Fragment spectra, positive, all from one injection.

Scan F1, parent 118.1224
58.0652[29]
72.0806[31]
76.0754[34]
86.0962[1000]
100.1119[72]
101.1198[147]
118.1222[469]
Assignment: The ion is C6H16NO+. Confidence 1.00. Observed at 0.3 min.
Possible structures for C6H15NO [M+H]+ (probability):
N,N-diethylethanamine oxide, CC[N+]([O-])(CC)CC (11%)
other (89%)
Fragment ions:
86.0962 C5H12N+ (CH4O lost)
100.1119 C6H14N+ (H2O lost)
118.1222 C6H16NO+ (precursor)

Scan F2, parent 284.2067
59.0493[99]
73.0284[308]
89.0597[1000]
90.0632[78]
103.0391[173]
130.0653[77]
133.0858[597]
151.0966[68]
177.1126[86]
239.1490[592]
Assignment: Ion C12H30NO6+, likely [M+NH4]+ of C12H26O6; structure open. Class: Organooxygen compounds. Confidence 0.90. Observed at 0.9 min.
Possible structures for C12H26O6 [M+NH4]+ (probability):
3,6,9,12,15-Pentaoxaheptadecan-1-ol, CCOCCOCCOCCOCCOCCO (33%)
other (67%)
Fragment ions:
59.0493 C3H7O+
73.0284 C3H5O2+
89.0597 C4H9O2+ (C8H21NO4 lost)
103.0391 C4H7O3+ (C8H23NO3 lost)
133.0858 C6H13O3+ (C6H17NO3 lost)
151.0966 C6H15O4+ (C6H15NO2 lost)
239.1490 C10H23O6+ (C2H7N lost)

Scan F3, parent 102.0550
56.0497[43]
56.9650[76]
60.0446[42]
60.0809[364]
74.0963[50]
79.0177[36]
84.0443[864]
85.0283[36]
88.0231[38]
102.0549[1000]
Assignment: The ion is C4H8NO2+. Confidence 1.00. Observed at 0.4 min.
Possible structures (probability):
.gamma.-Amino-.beta.-hydroxybutyric acid, NCC(O)CC(=O)O as [M+H-H2O]+ (30%)
O=C1CC(O)CN1 as [M+H]+ (6%)
other (64%)
Fragment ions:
56.0497 C3H6N+ (CH2O2 lost)
60.0446 C2H6NO+ (C2H2O lost)
84.0443 C4H6NO+ (H2O lost)
85.0283 C4H5O2+ (NH3 lost)
102.0549 C4H8NO2+ (precursor)

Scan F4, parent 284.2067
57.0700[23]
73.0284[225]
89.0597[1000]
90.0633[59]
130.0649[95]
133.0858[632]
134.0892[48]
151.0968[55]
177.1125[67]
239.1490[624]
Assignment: Ion C12H30NO6+, likely [M+NH4]+ of C12H26O6; structure open. Confidence 0.92. Observed at 0.2 min.
Possible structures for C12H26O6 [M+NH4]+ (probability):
3,6,9,12,15-Pentaoxaheptadecan-1-ol, CCOCCOCCOCCOCCOCCO (33%)
other (67%)
Fragment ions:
73.0284 C3H5O2+
89.0597 C4H9O2+ (C8H21NO4 lost)
133.0858 C6H13O3+ (C6H17NO3 lost)
151.0968 C6H15O4+ (C6H15NO2 lost)
239.1490 C10H23O6+ (C2H7N lost)

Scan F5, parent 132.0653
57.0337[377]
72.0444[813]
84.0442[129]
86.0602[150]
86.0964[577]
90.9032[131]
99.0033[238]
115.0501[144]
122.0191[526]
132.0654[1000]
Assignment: The ion is C5H10NO3+. Confidence 0.99. Observed at 0.5 min.
Possible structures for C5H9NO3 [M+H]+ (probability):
N-Acetyl-beta-alanine, CC(=O)NCCC(=O)O (25%)
3-amino-2,7-dioxabicyclo[4.1.0]heptan-4-ol, NC1OC2OC2CC1O (3%)
other (72%)
Fragment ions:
57.0337 C3H5O+ (C2H5NO2 lost)
72.0444 C3H6NO+ (C2H4O2 lost)
84.0442 C4H6NO+ (CH4O2 lost)
86.0602 C4H8NO+ (CH2O2 lost)
132.0654 C5H10NO3+ (precursor)

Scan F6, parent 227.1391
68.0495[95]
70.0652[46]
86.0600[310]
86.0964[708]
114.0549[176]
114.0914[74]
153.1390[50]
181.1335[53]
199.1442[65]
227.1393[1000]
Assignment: [M+H]+ of C11H18N2O3. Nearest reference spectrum cyclo(L-Leu-L-4-Hyp), CC(C)CC1NC(=O)C2CC(O)CN2C1=O; the fit is partial, so an isomer is as likely. Observed at 0.8 min.
Fragment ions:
68.0495 C4H6N+ (C7H13NO3 lost)
86.0600 C4H8NO+ (C7H11NO2 lost)
86.0964 C5H12N+ (C6H7NO3 lost)
114.0549 C5H8NO2+ (C6H11NO lost)
114.0914 C6H12NO+ (C5H7NO2 lost)
153.1390 C9H17N2+ (C2H2O3 lost)
181.1335 C10H17N2O+ (CH2O2 lost)
199.1442 C10H19N2O2+ (CO lost)
227.1393 C11H19N2O3+ (precursor)

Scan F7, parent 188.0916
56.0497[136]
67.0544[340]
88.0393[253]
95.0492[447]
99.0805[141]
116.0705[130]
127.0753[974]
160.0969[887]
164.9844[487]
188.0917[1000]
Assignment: The ion is C8H14NO4+. Confidence 0.97. Observed at 0.7 min.
Fragment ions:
56.0497 C3H6N+ (C5H8O4 lost)
67.0544 C5H7+ (C3H7NO4 lost)
88.0393 C3H6NO2+ (C5H8O2 lost)
95.0492 C6H7O+ (C2H7NO3 lost)
99.0805 C6H11O+ (C2H3NO3 lost)
116.0705 C5H10NO2+ (C3H4O2 lost)
127.0753 C7H11O2+ (CH3NO2 lost)
160.0969 C7H14NO3+ (CO lost)
188.0917 C8H14NO4+ (precursor)

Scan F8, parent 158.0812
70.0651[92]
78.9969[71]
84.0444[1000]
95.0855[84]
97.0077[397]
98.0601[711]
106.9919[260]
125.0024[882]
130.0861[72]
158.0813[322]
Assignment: The ion is C7H12NO3+. Confidence 0.99. Observed at 0.8 min.
Fragment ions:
70.0651 C4H8N+ (C3H4O3 lost)
84.0444 C4H6NO+ (C3H6O2 lost)
98.0601 C5H8NO+ (C2H4O2 lost)
130.0861 C6H12NO2+ (CO lost)
158.0813 C7H12NO3+ (precursor)

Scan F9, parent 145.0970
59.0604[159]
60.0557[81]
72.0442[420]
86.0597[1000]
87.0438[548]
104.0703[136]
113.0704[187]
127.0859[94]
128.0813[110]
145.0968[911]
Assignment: Ion C6H13N2O2+, likely [M+H]+ of C6H12N2O2; structure open. Confidence 0.82. Observed at 0.3 min.
Fragment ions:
59.0604 C2H7N2+ (C4H6O2 lost)
72.0442 C3H6NO+ (C3H7NO lost)
86.0597 C4H8NO+ (C2H5NO lost)
87.0438 C4H7O2+ (C2H6N2 lost)
104.0703 C4H10NO2+ (C2H3N lost)
113.0704 C5H9N2O+ (CH4O lost)
127.0859 C6H11N2O+ (H2O lost)
145.0968 C6H13N2O2+ (precursor)

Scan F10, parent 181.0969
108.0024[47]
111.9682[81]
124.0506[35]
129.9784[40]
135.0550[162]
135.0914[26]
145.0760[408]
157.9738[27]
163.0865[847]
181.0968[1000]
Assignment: The ion is C9H13N2O2+. Confidence 0.99. Observed at 0.4 min.
Fragment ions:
135.0550 C7H7N2O+ (C2H6O lost)
145.0760 C9H9N2+ (2 H2O lost)
163.0865 C9H11N2O+ (H2O lost)
181.0968 C9H13N2O2+ (precursor)

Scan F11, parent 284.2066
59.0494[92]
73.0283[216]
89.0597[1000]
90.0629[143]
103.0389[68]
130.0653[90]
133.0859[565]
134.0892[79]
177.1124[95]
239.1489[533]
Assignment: Ion C12H30NO6+, likely [M+NH4]+ of C12H26O6; structure open. Class: Organooxygen compounds. Confidence 0.90. Observed at 0.8 min.
Possible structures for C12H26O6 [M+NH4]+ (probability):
3,6,9,12,15-Pentaoxaheptadecan-1-ol, CCOCCOCCOCCOCCOCCO (33%)
other (67%)
Fragment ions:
59.0494 C3H7O+
73.0283 C3H5O2+
89.0597 C4H9O2+ (C8H21NO4 lost)
103.0389 C4H7O3+ (C8H23NO3 lost)
133.0859 C6H13O3+ (C6H17NO3 lost)
239.1489 C10H23O6+ (C2H7N lost)

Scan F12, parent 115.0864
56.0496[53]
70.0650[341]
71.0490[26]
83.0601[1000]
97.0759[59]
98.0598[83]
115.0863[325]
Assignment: Ion C5H11N2O+, likely [M+H]+ of C5H10N2O; structure open. Confidence 0.86. Observed at 0.3 min.
Fragment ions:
56.0496 C3H6N+ (C2H5NO lost)
70.0650 C4H8N+ (CH3NO lost)
83.0601 C4H7N2+ (CH4O lost)
97.0759 C5H9N2+ (H2O lost)
98.0598 C5H8NO+ (NH3 lost)
115.0863 C5H11N2O+ (precursor)

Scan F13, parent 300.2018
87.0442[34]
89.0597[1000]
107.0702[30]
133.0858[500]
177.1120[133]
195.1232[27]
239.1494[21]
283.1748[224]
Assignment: Hexaethylene glycol, OCCOCCOCCOCCOCCOCCO; C12H26O7, [M+NH4]+. No standard was run. Class: Organooxygen compounds. Confidence 0.95. Observed at 0.7 min.
Possible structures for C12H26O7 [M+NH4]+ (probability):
Hexaethylene glycol, OCCOCCOCCOCCOCCOCCO (95%)
other (5%)
Fragment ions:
89.0597 C4H9O2+
133.0858 C6H13O3+ (C6H17NO4 lost)
283.1748 C12H27O7+ (NH3 lost)

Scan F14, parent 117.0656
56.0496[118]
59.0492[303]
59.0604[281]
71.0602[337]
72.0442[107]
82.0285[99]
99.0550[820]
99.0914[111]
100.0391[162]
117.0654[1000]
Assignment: Ion C4H9N2O2+, likely [M+H]+ of C4H8N2O2; structure open. Confidence 0.84. Observed at 0.3 min.
Possible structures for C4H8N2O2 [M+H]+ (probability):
4-amino-4-iminobutanoic acid, N=C(N)CCC(=O)O (in silico) (18%)
N=CC(N)CC(=O)O (in silico) (4%)
other (78%)
Fragment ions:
56.0496 C3H6N+ (CH3NO2 lost)
59.0492 C3H7O+ (CH2N2O lost)
59.0604 C2H7N2+ (C2H2O2 lost)
71.0602 C3H7N2+ (CH2O2 lost)
72.0442 C3H6NO+ (CH3NO lost)
82.0285 C4H4NO+ (H2O + NH3 lost)
99.0550 C4H7N2O+ (H2O lost)
100.0391 C4H6NO2+ (NH3 lost)
117.0654 C4H9N2O2+ (precursor)

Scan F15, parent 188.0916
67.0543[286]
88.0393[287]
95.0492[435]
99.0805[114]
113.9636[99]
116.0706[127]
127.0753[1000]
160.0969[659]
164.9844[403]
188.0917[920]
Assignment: The ion is C8H14NO4+. Confidence 0.97. Observed at 0.8 min.
Fragment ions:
67.0543 C5H7+ (C3H7NO4 lost)
88.0393 C3H6NO2+ (C5H8O2 lost)
95.0492 C6H7O+ (C2H7NO3 lost)
99.0805 C6H11O+ (C2H3NO3 lost)
116.0706 C5H10NO2+ (C3H4O2 lost)
127.0753 C7H11O2+ (CH3NO2 lost)
160.0969 C7H14NO3+ (CO lost)
188.0917 C8H14NO4+ (precursor)

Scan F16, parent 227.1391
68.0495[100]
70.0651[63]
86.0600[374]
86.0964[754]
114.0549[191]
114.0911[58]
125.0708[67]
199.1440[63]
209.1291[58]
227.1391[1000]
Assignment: Ion C11H19N2O3+, likely [M+H]+ of C11H18N2O3; structure open. Confidence 0.95. Observed at 0.6 min.
Possible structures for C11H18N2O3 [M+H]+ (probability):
cyclo(L-Leu-L-4-Hyp), CC(C)CC1NC(=O)C2CC(O)CN2C1=O (7%)
CC(C)CC1NC(=O)C2C(O)CCN2C1=O (6%)
CCC(C)C1NC(=O)C2CC(O)CN2C1=O (5%)
CCC(C)C1NC(=O)C2C(O)CCN2C1=O (5%)
other (77%)
Fragment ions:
68.0495 C4H6N+ (C7H13NO3 lost)
70.0651 C4H8N+ (C7H11NO3 lost)
86.0600 C4H8NO+ (C7H11NO2 lost)
86.0964 C5H12N+ (C6H7NO3 lost)
114.0549 C5H8NO2+ (C6H11NO lost)
114.0911 C6H12NO+ (C5H7NO2 lost)
125.0708 C6H9N2O+ (C5H10O2 lost)
199.1440 C10H19N2O2+ (CO lost)
209.1291 C11H17N2O2+ (H2O lost)
227.1391 C11H19N2O3+ (precursor)

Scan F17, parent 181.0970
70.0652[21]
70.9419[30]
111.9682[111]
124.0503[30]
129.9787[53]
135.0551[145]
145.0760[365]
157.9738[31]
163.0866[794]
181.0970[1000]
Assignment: The ion is C9H13N2O2+. Confidence 0.98. Observed at 0.5 min.
Fragment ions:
135.0551 C7H7N2O+ (C2H6O lost)
145.0760 C9H9N2+ (2 H2O lost)
163.0866 C9H11N2O+ (H2O lost)
181.0970 C9H13N2O2+ (precursor)

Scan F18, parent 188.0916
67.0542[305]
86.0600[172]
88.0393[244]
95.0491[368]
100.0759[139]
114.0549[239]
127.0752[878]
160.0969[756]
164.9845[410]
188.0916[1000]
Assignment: The ion is C8H14NO4+. Confidence 0.97. Observed at 0.5 min.
Fragment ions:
67.0542 C5H7+ (C3H7NO4 lost)
86.0600 C4H8NO+ (C4H6O3 lost)
88.0393 C3H6NO2+ (C5H8O2 lost)
95.0491 C6H7O+ (C2H7NO3 lost)
100.0759 C5H10NO+ (C3H4O3 lost)
114.0549 C5H8NO2+ (C3H6O2 lost)
127.0752 C7H11O2+ (CH3NO2 lost)
160.0969 C7H14NO3+ (CO lost)
188.0916 C8H14NO4+ (precursor)

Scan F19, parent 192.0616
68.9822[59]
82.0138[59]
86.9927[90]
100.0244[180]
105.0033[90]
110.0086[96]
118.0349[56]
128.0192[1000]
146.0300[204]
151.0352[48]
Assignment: No confident match or formula. Observed at 0.3 min.

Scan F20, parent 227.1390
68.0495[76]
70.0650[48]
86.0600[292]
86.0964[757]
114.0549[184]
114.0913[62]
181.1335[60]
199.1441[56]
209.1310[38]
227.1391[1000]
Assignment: Ion C11H19N2O3+, likely [M+H]+ of C11H18N2O3; structure open. Class: Carboxylic acids and derivatives. Confidence 0.95. Observed at 0.7 min.
Possible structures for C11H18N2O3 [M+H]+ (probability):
cyclo(L-Leu-L-4-Hyp), CC(C)CC1NC(=O)C2CC(O)CN2C1=O (7%)
CC(C)CC1NC(=O)C2C(O)CCN2C1=O (6%)
CCC(C)C1NC(=O)C2CC(O)CN2C1=O (5%)
CCC(C)C1NC(=O)C2C(O)CCN2C1=O (5%)
other (77%)
Fragment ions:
68.0495 C4H6N+ (C7H13NO3 lost)
70.0650 C4H8N+ (C7H11NO3 lost)
86.0600 C4H8NO+ (C7H11NO2 lost)
86.0964 C5H12N+ (C6H7NO3 lost)
114.0549 C5H8NO2+ (C6H11NO lost)
114.0913 C6H12NO+ (C5H7NO2 lost)
181.1335 C10H17N2O+ (CH2O2 lost)
199.1441 C10H19N2O2+ (CO lost)
227.1391 C11H19N2O3+ (precursor)

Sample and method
Source given for the study: community of bacterial strains
MS platform: Q Exactive Plus
Setting: sponge inner cup
Medium: marine broth
Method: Q Exactive Plus, C18, positive mode
Extract: ethyl acetate
Material: bacterial culture ethyl acetate extract
Title: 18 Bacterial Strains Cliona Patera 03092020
